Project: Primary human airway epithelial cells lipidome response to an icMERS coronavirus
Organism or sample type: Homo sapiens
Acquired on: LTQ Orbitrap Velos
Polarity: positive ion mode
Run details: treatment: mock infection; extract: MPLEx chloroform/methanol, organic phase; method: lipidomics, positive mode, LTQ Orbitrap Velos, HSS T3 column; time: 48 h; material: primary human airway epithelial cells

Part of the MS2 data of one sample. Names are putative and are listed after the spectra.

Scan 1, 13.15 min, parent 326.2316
over 30% | 135.0800 [C9H11O+] 125.0956 [C8H13O+]
5 to 30% | 107.0853 [C8H11+] 95.0854 [C7H11+] 105.0332 [C7H5O+] 153.0905 [C9H13O2+] 308.2202 [C18H30NO3+] 261.2202 121.1008 [C9H13+] 326.2333 [C18H32NO4+ (precursor)] 95.0493 [C6H7O+] 277.2150 109.1005 [C8H13+] 105.0698 [C8H9+] 239.1988 [C15H27O2+] 123.1166 [C9H15+] 206.1032 123.0801 [C8H11O+]
Scan 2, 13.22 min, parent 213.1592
over 30% | 153.1383 [C9H17N2+] 98.0963 [C6H12N+] 112.1118 [C7H14N+] 213.1590 [C11H21N2O2+ (precursor)]
5 to 30% | 138.1273 [C9H16N+] 96.0806 [C6H10N+] 114.0911 [C6H12NO+]
up to 5% | 100.1119 [C6H14N+] 154.1225 156.1378 95.0855 196.1693 171.1488 113.1070 97.1010 156.1016 97.0884 99.0804
Scan 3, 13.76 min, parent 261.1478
over 30% | 261.1476 [C16H21O3+ (precursor)]
5 to 30% | 149.0592 [C9H9O2+]
up to 5% | 243.1737 233.1166 [C14H17O3+] 243.2097 177.0905 [C11H13O2+] 205.0851 [C12H13O3+] 243.1372 [C16H19O2+] 205.1216 [C13H17O2+] 215.1433 [C15H19O+] 149.0958 [C10H13O+] 135.0801 [C9H11O+] 191.1058 [C12H15O2+] 121.1010 [C9H13+] 219.1368 [C14H19O2+] 201.1270 [C14H17O+] 204.1741 203.1415
Scan 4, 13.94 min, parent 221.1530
over 30% | 221.1528 [C14H21O2+ (precursor)]
5 to 30% | 147.0799 [C10H11O+] 165.0905 [C10H13O2+] 151.0749 [C9H11O2+]
up to 5% | 118.9833 161.0301 137.0592 [C8H9O2+] 135.0799 [C9H11O+] 203.1423 [C14H19O+] 119.0488 [C8H7O+] 193.1217 [C12H17O2+] 175.1112 [C12H15O+] 149.0591 [C9H9O2+] 99.0802 [C6H11O+] 179.0407 149.0954 [C10H13O+] 123.0436 [C7H7O2+] 164.1429
Scan 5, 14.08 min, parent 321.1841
over 30% | 119.0852 [C9H11+] 105.0697 [C8H9+]
5 to 30% | 139.0750 [C8H11O2+] 321.1837 [C22H25O2+ (precursor)] 243.1370 [C16H19O2+] 203.1062 [C13H15O2+] 157.1008 [C12H13+] 275.1785 [C21H23+]
up to 5% | 91.0541 [C7H7+] 233.1319 [C18H17+] 171.1166 225.1266 201.0904 149.0593 303.1740 197.1319 105.0337 185.0953
Scan 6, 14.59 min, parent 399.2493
over 30% | 199.0726 [C6H16O5P+]
5 to 30% | 143.0100 [C2H8O5P+] 299.1612 [C12H28O6P+] 101.0959 [C6H13O+] 98.9840 [H4O4P+] 381.3146 124.9996 [C2H6O4P+]
up to 5% | 243.0986 [C8H20O6P+] 399.2451 [C18H40O7P+ (precursor)] 161.1321
Scan 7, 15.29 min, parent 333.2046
over 30% | 149.0592 [C9H9O2+]
5 to 30% | 135.0800 [C9H11O+] 189.0905 [C12H13O2+] 183.1373 [C11H19O2+] 333.2071 [C20H29O4+ (precursor)] 163.1113 [C11H15O+] 121.0281 [C7H5O2+]
up to 5% | 203.1422 287.1994 165.1269 231.1007 203.1063 175.1111 123.1165 109.1008 135.1163 259.2050 315.1939
Scan 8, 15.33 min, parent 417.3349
over 30% | 381.3148 [C27H41O+] 417.3359 [C27H45O3+ (precursor)] 269.1898
5 to 30% | 177.1272 [C12H17O+] 97.0648 [C6H9O+] 399.3255 [C27H43O2+] 325.2523 363.3041 [C27H39+] 205.1949 [C15H25+] 255.1742 109.1012 [C8H13+] 271.2054 [C19H27O+] 191.1792 [C14H23+] 297.2210
up to 5% | 95.0855 [C7H11+] 215.1426 [C15H19O+] 229.1583 [C16H21O+] 203.1792 [C15H23+]

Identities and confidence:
1 (326.2316): The ion is C18H32NO4+.
2 (213.1592): Ion C11H21N2O2+, likely [M+H]+ of C11H20N2O2; structure open. Confidence 0.90.
3 (261.1478): The ion is C16H21O3+. Confidence 0.99.
4 (221.1530): Ion C14H21O2+, likely [M+H]+ of C14H20O2; structure open. Class: Organooxygen compounds. Confidence 0.94.
5 (321.1841): The ion is C22H25O2+. Confidence 1.00.
6 (399.2493): C18H39O7P, [M+H]+: Tri(butoxyethyl)phosphate or an isomer (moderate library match). CCCCOCCOP(=O)(OCCOCCCC)OCCOCCCC
7 (333.2046): The ion is C20H29O4+.
8 (417.3349): Ion C27H45O3+, likely [M+H]+ of C27H44O3; structure open. Class: Steroids and steroid derivatives. Confidence 0.76.
